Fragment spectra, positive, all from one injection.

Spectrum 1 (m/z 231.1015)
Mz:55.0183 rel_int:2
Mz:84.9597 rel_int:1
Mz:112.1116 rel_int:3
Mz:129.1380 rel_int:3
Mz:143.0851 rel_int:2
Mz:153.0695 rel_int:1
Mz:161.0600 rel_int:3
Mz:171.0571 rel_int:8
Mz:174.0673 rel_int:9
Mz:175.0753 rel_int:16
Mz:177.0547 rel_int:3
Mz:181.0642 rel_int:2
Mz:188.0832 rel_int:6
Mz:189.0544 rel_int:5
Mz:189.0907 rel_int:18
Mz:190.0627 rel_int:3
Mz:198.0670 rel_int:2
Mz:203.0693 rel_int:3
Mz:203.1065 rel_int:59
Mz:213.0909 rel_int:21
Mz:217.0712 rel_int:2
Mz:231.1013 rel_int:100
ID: Ion formula C14H15O3+; adduct and structure open. Eluted at 235 s.
Peaks:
  161.0600 = C10H9O2+ (C4H6O lost)
  174.0673 = C11H10O2+•
  175.0753 = C11H11O2+ (C3H4O lost)
  177.0547 = C10H9O3+ (C4H6 lost)
  188.0832 = C12H12O2+•
  189.0544 = C11H9O3+ (C3H6 lost)
  189.0907 = C12H13O2+ (C2H2O lost)
  203.0693 = C12H11O3+ (C2H4 lost)
  203.1065 = C13H15O2+ (CO lost)
  213.0909 = C14H13O2+ (H2O lost)
  231.1013 = precursor

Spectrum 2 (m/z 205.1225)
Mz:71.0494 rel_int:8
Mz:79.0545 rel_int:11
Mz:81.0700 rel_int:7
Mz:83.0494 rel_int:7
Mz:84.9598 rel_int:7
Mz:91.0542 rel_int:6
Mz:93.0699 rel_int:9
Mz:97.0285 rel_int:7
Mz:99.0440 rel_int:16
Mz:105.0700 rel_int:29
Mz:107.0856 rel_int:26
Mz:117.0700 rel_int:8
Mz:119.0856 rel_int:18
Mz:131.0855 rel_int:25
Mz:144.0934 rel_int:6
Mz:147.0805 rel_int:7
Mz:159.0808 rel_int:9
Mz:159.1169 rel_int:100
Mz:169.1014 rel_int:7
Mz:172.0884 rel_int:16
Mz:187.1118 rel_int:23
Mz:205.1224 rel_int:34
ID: Ion formula C13H17O2+; adduct and structure open. Eluted at 246 s.
Peaks:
  71.0494 = C4H7O+
  79.0545 = C6H7+
  81.0700 = C6H9+
  83.0494 = C5H7O+
  91.0542 = C7H7+
  93.0699 = C7H9+
  97.0285 = C5H5O2+
  99.0440 = C5H7O2+
  105.0700 = C8H9+
  107.0856 = C8H11+ (C5H6O2 lost)
  117.0700 = C9H9+ (C4H8O2 lost)
  119.0856 = C9H11+ (C4H6O2 lost)
  131.0855 = C10H11+ (C3H6O2 lost)
  147.0805 = C10H11O+ (C3H6O lost)
  159.0808 = C11H11O+ (C2H6O lost)
  159.1169 = C12H15+ (CH2O2 lost)
  169.1014 = C13H13+ (2 H2O lost)
  172.0884 = C12H12O+•
  187.1118 = C13H15O+ (H2O lost)
  205.1224 = precursor
Possible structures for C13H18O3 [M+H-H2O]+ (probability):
  Harzianolide, CC=CC=CCC1=C(CC(C)O)C(=O)OC1 (9%)
  CC12C=CC3(OO1)C(C)(C)CC=CC3(C)O2 (4%)
  something else (87%)

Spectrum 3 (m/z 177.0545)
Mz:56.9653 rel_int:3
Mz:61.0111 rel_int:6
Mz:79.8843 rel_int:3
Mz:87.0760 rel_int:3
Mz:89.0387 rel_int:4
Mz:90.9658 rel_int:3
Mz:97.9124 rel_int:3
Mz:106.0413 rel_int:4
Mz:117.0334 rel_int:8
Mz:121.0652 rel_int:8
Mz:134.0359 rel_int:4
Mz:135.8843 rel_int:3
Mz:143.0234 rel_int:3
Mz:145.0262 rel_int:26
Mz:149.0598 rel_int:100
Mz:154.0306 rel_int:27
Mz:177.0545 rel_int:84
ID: Likely formula C10H8O3 ([M+H]+, ion C10H9O3+). Eluted at 232 s.
Peaks:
  89.0387 = C7H5+ (C3H4O3 lost)
  117.0334 = C8H5O+ (C2H4O2 lost)
  121.0652 = C8H9O+ (C2O2 lost)
  149.0598 = C9H9O2+ (CO lost)
  177.0545 = precursor

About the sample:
Mass spectrometer: Q Exactive
Preparation in this study: Natural product library plates analysed by LC-MS/MS, Q Exactive, positive ionisation mode.
Method: Q Exactive, positive mode
Material: natural product library plate
Data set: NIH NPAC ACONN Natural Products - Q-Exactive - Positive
